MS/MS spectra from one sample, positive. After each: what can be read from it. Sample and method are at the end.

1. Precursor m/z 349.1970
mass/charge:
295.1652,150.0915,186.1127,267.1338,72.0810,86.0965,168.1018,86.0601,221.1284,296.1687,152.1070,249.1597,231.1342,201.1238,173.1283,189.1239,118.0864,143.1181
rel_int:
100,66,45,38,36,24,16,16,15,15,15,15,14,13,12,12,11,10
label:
C15H23N2O4+,C9H12NO+,C9H16NO3+,C13H19N2O4+,C4H10N+,C5H12N+,C9H14NO2+,C4H8NO+,C12H17N2O2+,-,C9H14NO+,C14H21N2O2+,C10H19N2O4+,C9H17N2O3+,C8H17N2O2+,C8H17N2O3+,C5H12NO2+,C7H15N2O+
Assignment: Ion C15H29N2O7+, likely [M+H]+ of C15H28N2O7; structure open. Estimated probability 0.90. Eluted at 0.5 min.

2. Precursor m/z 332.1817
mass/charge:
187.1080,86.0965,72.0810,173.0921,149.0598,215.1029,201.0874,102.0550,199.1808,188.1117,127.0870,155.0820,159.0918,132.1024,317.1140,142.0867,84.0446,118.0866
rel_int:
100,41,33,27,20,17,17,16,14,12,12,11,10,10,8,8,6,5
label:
C8H15N2O3+,C5H12N+,C4H10N+,C7H13N2O3+,C9H9O2+,C9H15N2O4+,C8H13N2O4+,C4H8NO2+,C11H23N2O+,-,C6H11N2O+,C7H11N2O2+,C10H11N2+,C6H14NO2+,-,C7H12NO2+,C4H6NO+,C5H12NO2+
Assignment: Ion C14H26N3O6+, likely [M+H]+ of C14H25N3O6; structure open. Estimated probability 0.97. Eluted at 1.0 min.
Ranked candidates for C14H25N3O6 [M+H]+: 14% Asp-Val-Val, CC(C)C(NC(=O)C(NC(=O)C(N)CC(=O)O)C(C)C)C(=O)O; 86% none of these

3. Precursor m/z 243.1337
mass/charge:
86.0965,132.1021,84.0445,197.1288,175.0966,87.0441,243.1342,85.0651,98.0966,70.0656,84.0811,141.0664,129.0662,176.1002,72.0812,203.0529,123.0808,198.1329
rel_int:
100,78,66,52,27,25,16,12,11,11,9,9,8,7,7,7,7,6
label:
C5H12N+,C6H14NO2+,C4H6NO+,C10H17N2O2+,C8H15O4+,C4H7O2+,C11H19N2O4+ precursor,C5H9O+,C6H12N+,C4H8N+,C5H10N+,C6H9N2O2+,C5H9N2O2+,-,C4H10N+,-,C8H11O+,-
Assignment: The ion is C11H19N2O4+. Likely class: Carboxylic acids and derivatives. Estimated probability 1.00. Eluted at 0.7 min.

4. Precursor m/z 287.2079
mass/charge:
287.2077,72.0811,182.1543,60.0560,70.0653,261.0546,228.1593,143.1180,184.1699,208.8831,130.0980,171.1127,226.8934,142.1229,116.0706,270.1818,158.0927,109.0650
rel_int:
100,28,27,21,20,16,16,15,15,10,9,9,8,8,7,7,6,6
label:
C13H27N4O3+ precursor,C4H10N+,C11H20NO+,-,C4H8N+,-,C12H22NO3+,C7H15N2O+,C11H22NO+,-,C5H12N3O+,C8H15N2O2+,-,C8H16NO+,C5H10NO2+,C13H24N3O3+,C6H12N3O2+,C7H9O+
Assignment: Best ion formula, uncertain: C13H27N4O3+. Estimated probability 0.65. Eluted at 1.0 min.

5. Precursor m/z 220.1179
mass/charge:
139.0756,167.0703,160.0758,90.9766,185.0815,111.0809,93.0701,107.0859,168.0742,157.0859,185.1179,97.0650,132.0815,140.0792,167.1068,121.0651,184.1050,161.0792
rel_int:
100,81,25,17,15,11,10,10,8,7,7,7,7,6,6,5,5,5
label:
C8H11O2+,C9H11O3+,-,-,C9H13O4+,C7H11O+,C7H9+,C8H11+,-,C8H13O3+,-,C6H9O+,-,-,-,C8H9O+,-,-
Assignment: Ion C9H18NO5+, likely [M+NH4]+ of C9H14O5; structure open. Estimated probability 0.95. Eluted at 2.0 min.
Ranked candidates for C9H14O5 [M+NH4]+: 10% 4-oxononanedioic acid, O=C(O)CCCCC(=O)CCC(=O)O; 5% 5-oxononanedioic acid, O=C(O)CCCC(=O)CCCC(=O)O; 85% none of these

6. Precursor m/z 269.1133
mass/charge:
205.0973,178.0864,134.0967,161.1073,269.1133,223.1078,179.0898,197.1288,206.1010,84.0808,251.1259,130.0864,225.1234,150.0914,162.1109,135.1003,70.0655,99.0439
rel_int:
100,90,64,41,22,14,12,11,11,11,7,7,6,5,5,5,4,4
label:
C11H13N2O2+,C10H12NO2+,C9H12N+,C10H13N2+,C12H17N2O5+ precursor,C11H15N2O3+,-,C10H17N2O2+,-,C5H10N+,-,C6H12NO2+,C11H17N2O3+,C9H12NO+,-,-,-,-
Assignment: Ion C12H17N2O5+, likely [M+H]+ of C12H16N2O5; structure open. Estimated probability 0.98. Eluted at 2.1 min.
Ranked candidates for C12H16N2O5 [M+H]+: 18% NC(CCCCn1c(C=O)ccc1C(=O)O)C(=O)O (in silico); 82% none of these

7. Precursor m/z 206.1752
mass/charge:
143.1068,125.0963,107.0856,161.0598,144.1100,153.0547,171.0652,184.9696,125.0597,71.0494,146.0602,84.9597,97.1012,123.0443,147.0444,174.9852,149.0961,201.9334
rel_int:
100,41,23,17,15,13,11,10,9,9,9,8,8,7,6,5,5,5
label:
C8H15O2+,C8H13O+,C8H11+,-,-,-,-,-,-,C4H7O+,-,-,C7H13+,-,-,-,-,-
Assignment: Ion C10H24NO3+, likely [M+NH4]+ of C10H20O3; structure open. Estimated probability 0.95. Eluted at 0.9 min.

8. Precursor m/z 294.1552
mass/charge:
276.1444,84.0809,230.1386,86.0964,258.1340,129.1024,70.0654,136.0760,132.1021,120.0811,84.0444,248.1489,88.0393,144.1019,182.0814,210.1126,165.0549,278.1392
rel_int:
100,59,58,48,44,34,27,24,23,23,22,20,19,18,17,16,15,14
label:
C12H22NO6+,C5H10N+,C11H20NO4+,C5H12N+,C12H20NO5+,-,C4H8N+,C8H10NO+,C6H14NO2+,C8H10N+,C4H6NO+,C11H22NO5+,C3H6NO2+,C7H14NO2+,C9H12NO3+,C11H16NO3+,C9H9O3+,-
Assignment: Ion C12H24NO7+, likely [M+H]+ of C12H23NO7; structure open. Estimated probability 0.90. Eluted at 0.5 min.
Ranked candidates for C12H23NO7 [M+H]+: 7% CC(C)CC(NC(C=O)C(O)C(O)C(O)CO)C(=O)O; 6% CC(C)CC(NCC(=O)C(O)C(O)C(O)CO)C(=O)O; 87% none of these

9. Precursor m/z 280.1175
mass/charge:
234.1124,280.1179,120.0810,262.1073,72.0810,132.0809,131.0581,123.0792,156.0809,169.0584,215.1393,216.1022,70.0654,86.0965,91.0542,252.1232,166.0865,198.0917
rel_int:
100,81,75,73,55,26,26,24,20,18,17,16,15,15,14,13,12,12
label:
C13H16NO3+,C14H18NO5+ precursor,C8H10N+,C14H16NO4+,C4H10N+,C9H10N+,-,-,C11H10N+,-,-,C13H14NO2+,C4H8N+,C5H12N+,C7H7+,C13H18NO4+,C9H12NO2+,C13H12NO+
Assignment: The ion is C14H18NO5+. Estimated probability 0.99. Eluted at 0.6 min.

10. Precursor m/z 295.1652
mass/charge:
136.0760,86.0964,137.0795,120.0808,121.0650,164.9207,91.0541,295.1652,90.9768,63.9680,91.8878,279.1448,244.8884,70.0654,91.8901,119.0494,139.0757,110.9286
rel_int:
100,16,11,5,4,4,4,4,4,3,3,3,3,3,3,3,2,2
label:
C8H10NO+,C5H12N+,-,C8H10N+,C8H9O+,-,-,C15H23N2O4+ precursor,-,-,-,-,-,-,-,-,-,-
Assignment: [M+H]+ of C15H22N2O4: H-Tyr-Leu-OH, CC(C)CC(NC(=O)C(N)Cc1ccc(O)cc1)C(=O)O, or an isomer much like it. Likely class: Carboxylic acids and derivatives. Estimated probability 0.91. Eluted at 1.5 min.
Ranked candidates for C15H22N2O4 [M+H]+: 33% H-Tyr-Leu-OH, CC(C)CC(NC(=O)C(N)Cc1ccc(O)cc1)C(=O)O; 9% H-Tyr-Ile-OH, CCC(C)C(NC(=O)C(N)Cc1ccc(O)cc1)C(=O)O; 58% none of these

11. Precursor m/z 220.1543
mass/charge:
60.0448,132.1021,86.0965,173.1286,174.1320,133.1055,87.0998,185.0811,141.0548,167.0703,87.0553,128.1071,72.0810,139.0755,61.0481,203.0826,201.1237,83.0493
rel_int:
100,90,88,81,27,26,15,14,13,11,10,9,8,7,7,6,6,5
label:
C2H6NO+,C6H14NO2+,C5H12N+,-,-,-,-,-,-,-,-,C7H14NO+,C4H10N+,C8H11O2+,-,-,-,C5H7O+
Assignment: Ion C10H22NO4+, likely [M+H]+ of C10H21NO4; structure open. Estimated probability 0.93. Eluted at 0.5 min.

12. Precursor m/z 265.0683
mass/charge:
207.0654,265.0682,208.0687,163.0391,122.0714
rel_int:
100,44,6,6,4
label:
C11H11O4+,C11H14NaO6+ precursor,-,C9H7O3+,-
Assignment: The ion is C11H14NaO6+. Another ion of the same compound would help confirm this. Estimated probability 0.96. Eluted at 1.3 min.

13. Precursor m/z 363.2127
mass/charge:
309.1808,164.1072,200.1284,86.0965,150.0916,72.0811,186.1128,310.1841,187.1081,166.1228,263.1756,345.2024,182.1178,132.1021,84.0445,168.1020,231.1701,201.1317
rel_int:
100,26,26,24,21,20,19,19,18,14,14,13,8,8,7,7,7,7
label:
C16H25N2O4+,C10H14NO+,C10H18NO3+,C5H12N+,C9H12NO+,C4H10N+,C9H16NO3+,-,C8H15N2O3+,C10H16NO+,C15H23N2O2+,C16H29N2O6+,C10H16NO2+,C6H14NO2+,C4H6NO+,C9H14NO2+,C11H23N2O3+,-
Assignment: Ion C16H31N2O7+, likely [M+H]+ of C16H30N2O7; structure open. Estimated probability 0.94. Eluted at 1.1 min.

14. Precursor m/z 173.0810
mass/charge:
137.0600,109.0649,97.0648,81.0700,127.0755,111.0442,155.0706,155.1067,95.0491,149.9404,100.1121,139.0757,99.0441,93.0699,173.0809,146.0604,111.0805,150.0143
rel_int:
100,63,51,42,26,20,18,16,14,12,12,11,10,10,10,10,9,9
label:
C8H9O2+,C7H9O+,C6H9O+,C6H9+,C7H11O2+,C6H7O2+,C8H11O3+,-,C6H7O+,-,-,-,C5H7O2+,C7H9+,C8H13O4+ precursor,-,C7H11O+,-
Assignment: The ion is C8H13O4+. Estimated probability 1.00. Eluted at 1.4 min.

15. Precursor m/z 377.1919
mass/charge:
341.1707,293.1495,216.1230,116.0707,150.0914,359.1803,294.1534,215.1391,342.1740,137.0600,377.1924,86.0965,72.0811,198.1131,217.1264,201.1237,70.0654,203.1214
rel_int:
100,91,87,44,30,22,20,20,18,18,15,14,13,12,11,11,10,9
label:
C16H25N2O6+,C15H21N2O4+,C10H18NO4+,C5H10NO2+,C9H12NO+,-,-,C10H19N2O3+,-,C8H9O2+,C16H29N2O8+ precursor,C5H12N+,C4H10N+,C10H16NO3+,-,C9H17N2O3+,C4H8N+,-
Assignment: Ion C16H29N2O8+, likely [M+H]+ of C16H28N2O8; structure open. Likely class: Carboxylic acids and derivatives. Estimated probability 0.96. Eluted at 0.6 min.

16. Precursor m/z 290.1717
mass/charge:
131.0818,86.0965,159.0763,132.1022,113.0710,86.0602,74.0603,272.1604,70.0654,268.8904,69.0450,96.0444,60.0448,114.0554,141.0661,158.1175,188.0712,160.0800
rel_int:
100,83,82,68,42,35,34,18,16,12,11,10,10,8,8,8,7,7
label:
C5H11N2O2+,C5H12N+,C6H11N2O3+,C6H14NO2+,C5H9N2O+,C4H8NO+,C3H8NO+,C12H22N3O4+,C4H8N+,-,C3H5N2+,C5H6NO+,C2H6NO+,C5H8NO2+,C6H9N2O2+,C8H16NO2+,-,-
Assignment: Ion C12H24N3O5+, likely [M+H]+ of C12H23N3O5; structure open. Estimated probability 0.98. Eluted at 0.7 min.
Ranked candidates for C12H23N3O5 [M+H]+: 15% Gly-Thr-Leu, CC(C)CC(NC(=O)C(NC(=O)CN)C(C)O)C(=O)O; 3% Gly-Thr-Ile, CCC(C)C(NC(=O)C(NC(=O)CN)C(C)O)C(=O)O; 82% none of these

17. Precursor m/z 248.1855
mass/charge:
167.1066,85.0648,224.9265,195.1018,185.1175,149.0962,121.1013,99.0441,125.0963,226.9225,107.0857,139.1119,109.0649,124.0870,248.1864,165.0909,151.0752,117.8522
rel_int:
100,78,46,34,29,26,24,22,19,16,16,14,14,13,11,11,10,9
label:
C10H15O2+,C5H9O+,-,-,C10H17O3+,C10H13O+,C9H13+,C5H7O2+,C8H13O+,-,C8H11+,C9H15O+,C7H9O+,-,C12H26NO4+ precursor,-,-,-
Assignment: Ion C12H26NO4+, likely [M+NH4]+ of C12H22O4; structure open. Estimated probability 0.93. Eluted at 1.4 min.

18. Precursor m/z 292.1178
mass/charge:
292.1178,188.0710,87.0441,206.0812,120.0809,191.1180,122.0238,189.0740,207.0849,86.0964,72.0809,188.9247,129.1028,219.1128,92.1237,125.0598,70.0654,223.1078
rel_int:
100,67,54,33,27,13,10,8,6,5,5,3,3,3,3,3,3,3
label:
C15H18NO5+ precursor,C11H10NO2+,C4H7O2+,C11H12NO3+,C8H10N+,-,C6H4NO2+,-,-,C5H12N+,C4H10N+,-,-,-,-,C7H9O2+,C4H8N+,-
Assignment: Best ion formula, uncertain: C15H18NO5+. Estimated probability 0.67. Eluted at 0.9 min.

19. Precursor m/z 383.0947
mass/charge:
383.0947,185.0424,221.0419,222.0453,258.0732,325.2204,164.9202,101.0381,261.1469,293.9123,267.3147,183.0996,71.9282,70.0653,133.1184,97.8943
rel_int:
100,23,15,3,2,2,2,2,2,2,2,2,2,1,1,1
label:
C15H20NaO10+ precursor,C6H10NaO5+,C9H10NaO5+,-,C11H14O7+•,-,-,C8H5+,-,-,-,C8H16NaO3+,-,-,-,-
Assignment: Ion C15H20NaO10+, likely [M+Na]+ of C15H20O10; structure open. Estimated probability 0.95. Eluted at 1.0 min.

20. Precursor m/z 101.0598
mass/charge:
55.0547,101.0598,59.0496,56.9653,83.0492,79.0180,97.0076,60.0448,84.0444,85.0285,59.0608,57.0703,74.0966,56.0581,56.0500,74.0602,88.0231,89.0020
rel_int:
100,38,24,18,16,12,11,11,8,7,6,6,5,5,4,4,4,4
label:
C4H7+,C5H9O2+ precursor,C3H7O+,-,C5H7O+,-,-,-,-,C4H5O2+,-,C4H9+,-,-,-,-,-,-
Assignment: Ion C5H9O2+, likely [M+H]+ of C5H8O2; structure open. Estimated probability 0.91. Eluted at 0.8 min.
Ranked candidates for C5H8O2 [M+H]+: 17% 5-valerolactone, O=C1CCCCO1; 5% 4-pentenoic acid, C=CCCC(=O)O; 5% Gamma-Valerolactone, CC1CCC(=O)O1; 3% Glutaraldehyde, O=CCCCC=O; 70% none of these

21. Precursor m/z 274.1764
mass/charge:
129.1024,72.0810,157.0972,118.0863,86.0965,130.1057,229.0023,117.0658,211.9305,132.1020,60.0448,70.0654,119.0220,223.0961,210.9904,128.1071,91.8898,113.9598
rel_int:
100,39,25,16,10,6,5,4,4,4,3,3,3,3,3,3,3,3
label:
C6H13N2O+,C4H10N+,C7H13N2O2+,C5H12NO2+,C5H12N+,-,-,-,-,-,-,-,-,-,-,-,-,-
Assignment: Ion C12H24N3O4+, likely [M+H]+ of C12H23N3O4; structure open. Estimated probability 0.98. Eluted at 0.8 min.
Ranked candidates for C12H23N3O4 [M+H]+: 45% Gly-Val-Val, CC(C)C(NC(=O)C(NC(=O)CN)C(C)C)C(=O)O; 5% Val-Gly-Val, CC(C)C(N)C(=O)NCC(=O)NC(C(=O)O)C(C)C; 50% none of these

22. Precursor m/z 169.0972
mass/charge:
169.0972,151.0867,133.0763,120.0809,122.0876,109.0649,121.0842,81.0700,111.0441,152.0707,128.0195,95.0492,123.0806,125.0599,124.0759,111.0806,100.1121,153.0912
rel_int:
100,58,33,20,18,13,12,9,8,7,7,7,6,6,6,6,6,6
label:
C8H13N2O2+ precursor,C8H11N2O+,C8H9N2+,-,-,C7H9O+,-,C6H9+,C6H7O2+,C8H10NO2+,-,C6H7O+,-,C7H9O2+,C7H10NO+,C7H11O+,-,-
Assignment: Ion C8H13N2O2+, likely [M+H]+ of C8H12N2O2; structure open. Estimated probability 0.90. Eluted at 0.5 min.
Ranked candidates for C8H12N2O2 [M+H]+: 30% 2-[5-(2-hydroxyethyl)pyrazin-2-yl]ethanol, OCCc1cnc(CCO)cn1; 11% 2-[3-(2-hydroxyethyl)pyrazin-2-yl]ethanol, OCCc1nccnc1CCO; 59% none of these

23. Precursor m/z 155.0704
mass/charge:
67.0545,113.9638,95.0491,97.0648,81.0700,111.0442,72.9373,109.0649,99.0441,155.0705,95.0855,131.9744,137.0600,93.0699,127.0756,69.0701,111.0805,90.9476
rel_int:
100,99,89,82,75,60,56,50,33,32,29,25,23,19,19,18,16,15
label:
C5H7+,-,C6H7O+,C6H9O+,C6H9+,C6H7O2+,-,C7H9O+,C5H7O2+,C8H11O3+ precursor,-,-,C8H9O2+,C7H9+,C7H11O2+,C5H9+,C7H11O+,-
Assignment: The ion is C8H11O3+. Estimated probability 1.00. Eluted at 1.4 min.

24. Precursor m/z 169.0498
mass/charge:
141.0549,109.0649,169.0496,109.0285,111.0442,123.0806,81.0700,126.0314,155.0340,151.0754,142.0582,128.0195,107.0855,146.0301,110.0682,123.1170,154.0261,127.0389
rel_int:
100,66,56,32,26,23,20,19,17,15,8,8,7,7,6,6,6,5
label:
C7H9O3+,-,C8H9O4+ precursor,C6H5O2+,C6H7O2+,-,C6H9+,C6H6O3+•,C7H7O4+,-,-,-,-,-,-,-,-,C6H7O3+
Assignment: Ion C8H9O4+, likely [M+H]+ of C8H8O4; structure open. Estimated probability 0.95. Eluted at 2.0 min.
Ranked candidates for C8H8O4 [M+H]+: 18% 2,6-Dimethoxyquinone, COC1=CC(=O)C=C(OC)C1=O; 14% 2,5-Dimethoxy-1,4-benzoquinone, COC1=CC(=O)C(OC)=CC1=O; 5% 4,5-dimethoxycyclohexa-3,5-diene-1,2-dione, COC1=CC(=O)C(=O)C=C1OC; 4% 3,5-dimethoxycyclohexa-3,5-diene-1,2-dione, COC1=CC(=O)C(=O)C(OC)=C1; 59% none of these

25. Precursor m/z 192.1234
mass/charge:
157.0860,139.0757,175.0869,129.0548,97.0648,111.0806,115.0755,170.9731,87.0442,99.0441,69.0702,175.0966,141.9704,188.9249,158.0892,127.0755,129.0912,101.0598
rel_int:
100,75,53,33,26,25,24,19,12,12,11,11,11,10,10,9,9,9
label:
C8H13O3+,C8H11O2+,-,C6H9O3+,C6H9O+,C7H11O+,C6H11O2+,-,C4H7O2+,C5H7O2+,C5H9+,C8H15O4+,-,-,-,C7H11O2+,C7H13O2+,C5H9O2+
Assignment: Ion C8H18NO4+, likely [M+NH4]+ of C8H14O4; structure open. Estimated probability 0.95. Eluted at 0.5 min.

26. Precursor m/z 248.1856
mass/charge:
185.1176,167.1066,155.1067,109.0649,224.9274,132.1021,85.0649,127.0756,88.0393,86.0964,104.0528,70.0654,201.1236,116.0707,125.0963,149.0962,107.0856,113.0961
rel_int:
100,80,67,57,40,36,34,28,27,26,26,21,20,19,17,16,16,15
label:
C10H17O3+,C10H15O2+,C9H15O2+,C7H9O+,-,-,C5H9O+,C7H11O2+,-,-,-,-,-,-,C8H13O+,C10H13O+,C8H11+,C7H13O+
Assignment: The ion is C12H26NO4+. Estimated probability 0.94. Eluted at 0.7 min.

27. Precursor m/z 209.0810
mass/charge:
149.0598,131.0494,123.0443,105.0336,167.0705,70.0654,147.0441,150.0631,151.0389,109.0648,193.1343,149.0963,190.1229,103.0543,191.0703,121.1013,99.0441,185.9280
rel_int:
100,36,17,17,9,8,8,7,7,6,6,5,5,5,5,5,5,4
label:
C9H9O2+,C9H7O+,C7H7O2+,C7H5O+,C9H11O3+,-,C9H7O2+,-,C8H7O3+,C7H9O+,-,-,-,C8H7+,C11H11O3+,C9H13+,C5H7O2+,-
Assignment: The ion is C11H13O4+. Estimated probability 1.00. Eluted at 1.8 min.

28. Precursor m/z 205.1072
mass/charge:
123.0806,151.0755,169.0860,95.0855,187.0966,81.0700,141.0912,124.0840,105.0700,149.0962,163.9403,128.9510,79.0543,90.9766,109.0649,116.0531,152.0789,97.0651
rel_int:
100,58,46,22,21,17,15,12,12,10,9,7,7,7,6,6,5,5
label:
C8H11O+,C9H11O2+,C9H13O3+,C7H11+,C9H15O4+,C6H9+,C8H13O2+,-,C8H9+,-,-,-,C6H7+,-,C7H9O+,-,-,C6H9O+
Assignment: Ion C9H17O5+, likely [M+H]+ of C9H16O5; structure open. Estimated probability 0.95. Eluted at 1.7 min.

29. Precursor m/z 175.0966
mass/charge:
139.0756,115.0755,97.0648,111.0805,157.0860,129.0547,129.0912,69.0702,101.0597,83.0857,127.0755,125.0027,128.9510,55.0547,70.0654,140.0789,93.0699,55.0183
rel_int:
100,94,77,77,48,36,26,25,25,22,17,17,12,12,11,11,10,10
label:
C8H11O2+,C6H11O2+,C6H9O+,C7H11O+,C8H13O3+,C6H9O3+,C7H13O2+,C5H9+,C5H9O2+,C6H11+,C7H11O2+,-,-,C4H7+,-,-,C7H9+,C3H3O+
Assignment: C8H15O4+ fits the precursor and fragments; [M+H]+ of C8H14O4. Structure not assigned. Eluted at 0.5 min.

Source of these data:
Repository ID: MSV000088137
